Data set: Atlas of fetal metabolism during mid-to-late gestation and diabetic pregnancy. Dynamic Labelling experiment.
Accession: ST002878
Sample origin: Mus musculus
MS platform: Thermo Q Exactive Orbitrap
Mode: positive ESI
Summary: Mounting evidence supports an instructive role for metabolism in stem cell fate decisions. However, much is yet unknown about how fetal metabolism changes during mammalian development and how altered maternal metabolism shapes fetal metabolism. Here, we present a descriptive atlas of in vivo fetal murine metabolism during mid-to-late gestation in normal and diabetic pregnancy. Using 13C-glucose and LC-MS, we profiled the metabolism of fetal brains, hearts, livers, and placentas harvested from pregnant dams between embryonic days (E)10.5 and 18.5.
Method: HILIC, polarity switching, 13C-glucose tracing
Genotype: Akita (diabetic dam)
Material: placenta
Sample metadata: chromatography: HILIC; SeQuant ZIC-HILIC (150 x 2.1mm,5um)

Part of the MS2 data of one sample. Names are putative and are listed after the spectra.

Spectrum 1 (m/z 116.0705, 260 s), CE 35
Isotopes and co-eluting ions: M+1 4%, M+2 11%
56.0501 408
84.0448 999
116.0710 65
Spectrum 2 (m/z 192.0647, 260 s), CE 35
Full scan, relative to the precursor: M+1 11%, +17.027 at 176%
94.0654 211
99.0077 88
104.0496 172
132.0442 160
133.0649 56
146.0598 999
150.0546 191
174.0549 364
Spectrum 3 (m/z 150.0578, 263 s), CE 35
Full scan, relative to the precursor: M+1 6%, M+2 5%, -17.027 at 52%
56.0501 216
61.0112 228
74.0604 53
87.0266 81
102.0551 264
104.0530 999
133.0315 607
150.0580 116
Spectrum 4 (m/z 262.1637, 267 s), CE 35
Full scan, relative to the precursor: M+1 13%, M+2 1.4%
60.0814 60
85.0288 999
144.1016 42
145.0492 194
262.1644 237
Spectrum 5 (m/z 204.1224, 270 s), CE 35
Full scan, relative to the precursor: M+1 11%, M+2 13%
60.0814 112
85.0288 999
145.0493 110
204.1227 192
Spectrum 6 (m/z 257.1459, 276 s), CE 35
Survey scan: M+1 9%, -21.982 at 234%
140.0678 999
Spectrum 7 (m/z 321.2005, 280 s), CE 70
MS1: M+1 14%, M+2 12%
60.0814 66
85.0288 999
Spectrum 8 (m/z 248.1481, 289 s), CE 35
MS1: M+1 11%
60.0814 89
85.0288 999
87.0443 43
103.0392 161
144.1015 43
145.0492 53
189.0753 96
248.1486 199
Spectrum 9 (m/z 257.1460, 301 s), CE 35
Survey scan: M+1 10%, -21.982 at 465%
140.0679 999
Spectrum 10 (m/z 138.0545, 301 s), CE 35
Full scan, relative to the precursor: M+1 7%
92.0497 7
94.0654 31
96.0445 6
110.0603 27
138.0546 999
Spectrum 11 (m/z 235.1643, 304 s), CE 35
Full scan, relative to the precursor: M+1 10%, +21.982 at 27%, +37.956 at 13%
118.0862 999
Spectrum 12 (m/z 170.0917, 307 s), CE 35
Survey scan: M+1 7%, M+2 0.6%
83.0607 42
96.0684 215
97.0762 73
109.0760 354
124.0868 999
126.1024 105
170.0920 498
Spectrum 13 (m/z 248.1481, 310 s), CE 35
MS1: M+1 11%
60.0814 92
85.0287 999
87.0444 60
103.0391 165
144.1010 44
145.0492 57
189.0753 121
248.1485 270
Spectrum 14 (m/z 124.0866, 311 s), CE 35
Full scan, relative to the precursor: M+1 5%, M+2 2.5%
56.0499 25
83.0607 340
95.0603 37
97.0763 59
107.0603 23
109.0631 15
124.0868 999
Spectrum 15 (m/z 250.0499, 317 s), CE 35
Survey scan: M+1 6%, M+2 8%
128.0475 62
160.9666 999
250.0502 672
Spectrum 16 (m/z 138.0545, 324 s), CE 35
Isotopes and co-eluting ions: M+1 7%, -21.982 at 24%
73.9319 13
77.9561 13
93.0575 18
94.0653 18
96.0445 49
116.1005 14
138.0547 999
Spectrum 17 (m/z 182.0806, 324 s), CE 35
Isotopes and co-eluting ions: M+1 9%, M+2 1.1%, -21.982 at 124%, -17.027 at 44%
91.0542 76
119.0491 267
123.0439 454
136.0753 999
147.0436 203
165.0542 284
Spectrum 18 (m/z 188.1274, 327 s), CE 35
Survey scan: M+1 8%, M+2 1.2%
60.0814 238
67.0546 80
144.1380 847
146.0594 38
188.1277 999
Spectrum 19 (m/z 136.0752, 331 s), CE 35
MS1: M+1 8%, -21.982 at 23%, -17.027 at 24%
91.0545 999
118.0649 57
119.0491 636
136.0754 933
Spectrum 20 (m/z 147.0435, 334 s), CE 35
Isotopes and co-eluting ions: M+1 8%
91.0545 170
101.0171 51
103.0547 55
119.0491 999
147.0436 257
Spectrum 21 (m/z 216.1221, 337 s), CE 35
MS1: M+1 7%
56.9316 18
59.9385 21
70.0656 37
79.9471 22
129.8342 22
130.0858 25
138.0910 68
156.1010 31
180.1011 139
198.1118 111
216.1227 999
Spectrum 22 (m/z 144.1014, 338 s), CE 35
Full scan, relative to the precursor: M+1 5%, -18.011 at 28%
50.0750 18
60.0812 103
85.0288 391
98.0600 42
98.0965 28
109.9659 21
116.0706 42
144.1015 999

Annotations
1 (116.0705): The ion is C5H10NO2+.
Peak assignments: m/z 56.0501 C3H6N+; m/z 84.0448 C4H6NO+; m/z 116.0710 C5H10NO2+ precursor
2 (192.0647): C10H10NO3+; most likely C10H9NO3 as [M+H]+. No structure assigned.
Peak assignments: m/z 94.0654 C6H8N+; m/z 99.0077 C4H3O3+; m/z 104.0496 C7H6N+; m/z 132.0442 C8H6NO+; m/z 133.0649 C9H9O+; m/z 146.0598 C9H8NO+; m/z 150.0546 C8H8NO2+; m/z 174.0549 C10H8NO2+
3 (150.0578): Level 2: Methionine | C5H11NO2S | [M+H]+ | CSCCC(N)C(=O)O.
Peak assignments: m/z 56.0501 C3H6N+; m/z 61.0112 C2H5S+; m/z 74.0604 C3H8NO+; m/z 87.0266 C4H7S+; m/z 102.0551 C4H8NO2+; m/z 104.0530 C4H10NS+; m/z 133.0315 C5H9O2S+; m/z 150.0580 C5H12NO2S+ precursor
4 (262.1637): acylcarnitine; CAR 5:0;O; C12H23NO5; [M+H]+. The places of the oxygens and of any double bond are not determined.
Peak assignments: m/z 60.0814 C3H10N+; m/z 85.0288 C4H5O2+; m/z 144.1016 C7H14NO2+; m/z 145.0492 C6H9O4+; m/z 262.1644 C12H24NO5+ precursor
5 (204.1224): The ion is C9H18NO4+. Class: Carboxylic acids and derivatives.
Peak assignments: m/z 60.0814 C3H10N+; m/z 85.0288 C4H5O2+; m/z 145.0493 C6H9O4+; m/z 204.1227 C9H18NO4+ precursor
6 (257.1459): The ion is C10H22N2NaO4+. Class: Carboxylic acids and derivatives.
Peak assignments: m/z 140.0678 C5H11NNaO2+
7 (321.2005): Level 4: C14H28N2O6 | [M+H]+.
Peak assignments: m/z 60.0814 C3H10N+; m/z 85.0288 C4H5O2+
8 (248.1481): CAR 4:0;O, C11H21NO5, [M+H]+ (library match).
Peak assignments: m/z 60.0814 C3H10N+; m/z 85.0288 C4H5O2+; m/z 103.0392 C4H7O3+; m/z 144.1015 C7H14NO2+; m/z 189.0753 C8H13O5+; m/z 248.1486 C11H22NO5+ precursor
9 (257.1460): The ion is C10H22N2NaO4+. Estimated probability 0.96.
Peak assignments: m/z 140.0679 C5H11NNaO2+
10 (138.0545): The ion is C7H8NO2+. Class: Pyridines and derivatives. Estimated probability 1.00.
Peak assignments: m/z 92.0497 C6H6N+; m/z 94.0654 C6H8N+; m/z 96.0445 C5H6NO+; m/z 110.0603 C6H8NO+; m/z 138.0546 C7H8NO2+ precursor
11 (235.1643): The ion is C10H23N2O4+. Estimated probability 0.94.
Peak assignments: m/z 118.0862 C5H12NO2+
12 (170.0917): C7H12N3O2+; most likely C7H11N3O2 as [M+H]+. No structure assigned. Estimated probability 1.00.
Peak assignments: m/z 83.0607 C4H7N2+; m/z 97.0762 C5H9N2+; m/z 109.0760 C6H9N2+; m/z 124.0868 C6H10N3+; m/z 126.1024 C6H12N3+; m/z 170.0920 C7H12N3O2+ precursor
Structure candidates for C7H11N3O2 [M+H]+, most likely first: 3-methylhistidine, Cn1cncc1CC(N)C(=O)O, p=39%; 1-Methyl-L-histidine, Cn1cnc(CC(N)C(=O)O)c1, p=19%; other, p=42%
13 (248.1481): [M+H]+ of CAR 4:0;O, C11H21NO5; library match, given at the level the spectrum supports.
Peak assignments: m/z 60.0814 C3H10N+; m/z 85.0287 C4H5O2+; m/z 103.0391 C4H7O3+; m/z 144.1010 C7H14NO2+; m/z 189.0753 C8H13O5+; m/z 248.1485 C11H22NO5+ precursor
14 (124.0866): The ion is C6H10N3+. Estimated probability 1.00.
Peak assignments: m/z 56.0499 C3H6N+; m/z 83.0607 C4H7N2+; m/z 95.0603 C5H7N2+; m/z 97.0763 C5H9N2+; m/z 107.0603 C6H7N2+; m/z 124.0868 C6H10N3+ precursor
15 (250.0499): The ion is C7H17KNO4S+. This ion alone may not settle the call. Estimated probability 0.98.
Peak assignments: m/z 128.0475 C4H11KNO+; m/z 160.9666 C3H6KO3S+; m/z 250.0502 C7H17KNO4S+ precursor
16 (138.0545): The ion is C7H8NO2+.
Peak assignments: m/z 93.0575 C6H7N+•; m/z 94.0653 C6H8N+; m/z 96.0445 C5H6NO+; m/z 138.0547 C7H8NO2+ precursor
17 (182.0806): C9H11NO3, seen as [M+H]+; assigned to Tyrosine, NC(Cc1ccc(O)cc1)C(=O)O. Estimated probability 0.91.
Peak assignments: m/z 91.0542 C7H7+ benzyl/tropylium; m/z 119.0491 C8H7O+; m/z 123.0439 C7H7O2+; m/z 136.0753 C8H10NO+ tyrosine immonium; m/z 147.0436 C9H7O2+; m/z 165.0542 C9H9O3+
Structure candidates for C9H11NO3 [M+H]+, most likely first: Tyrosine, NC(Cc1ccc(O)cc1)C(=O)O, p=91%; other, p=9%
18 (188.1274): The ion is C9H18NO3+. Estimated probability 0.99.
Peak assignments: m/z 60.0814 C3H10N+; m/z 67.0546 C5H7+; m/z 144.1380 C8H18NO+; m/z 188.1277 C9H18NO3+ precursor
19 (136.0752): The ion is C8H10NO+. Estimated probability 1.00.
Peak assignments: m/z 91.0545 C7H7+; m/z 118.0649 C8H8N+; m/z 119.0491 C8H7O+; m/z 136.0754 C8H10NO+ precursor
20 (147.0435): The ion is C9H7O2+.
Peak assignments: m/z 91.0545 C7H7+; m/z 103.0547 C8H7+; m/z 119.0491 C8H7O+; m/z 147.0436 C9H7O2+ precursor
21 (216.1221): C10H18NO4+; most likely C10H17NO4 as [M+H]+. No structure assigned. Estimated probability 0.76.
Peak assignments: m/z 70.0656 C4H8N+; m/z 130.0858 C6H12NO2+; m/z 138.0910 C8H12NO+; m/z 156.1010 C8H14NO2+; m/z 180.1011 C10H14NO2+; m/z 198.1118 C10H16NO3+; m/z 216.1227 C10H18NO4+ precursor
22 (144.1014): The ion is C7H14NO2+.
Peak assignments: m/z 60.0812 C3H10N+; m/z 85.0288 C4H5O2+; m/z 98.0600 C5H8NO+; m/z 98.0965 C6H12N+; m/z 116.0706 C5H10NO2+; m/z 144.1015 C7H14NO2+ precursor
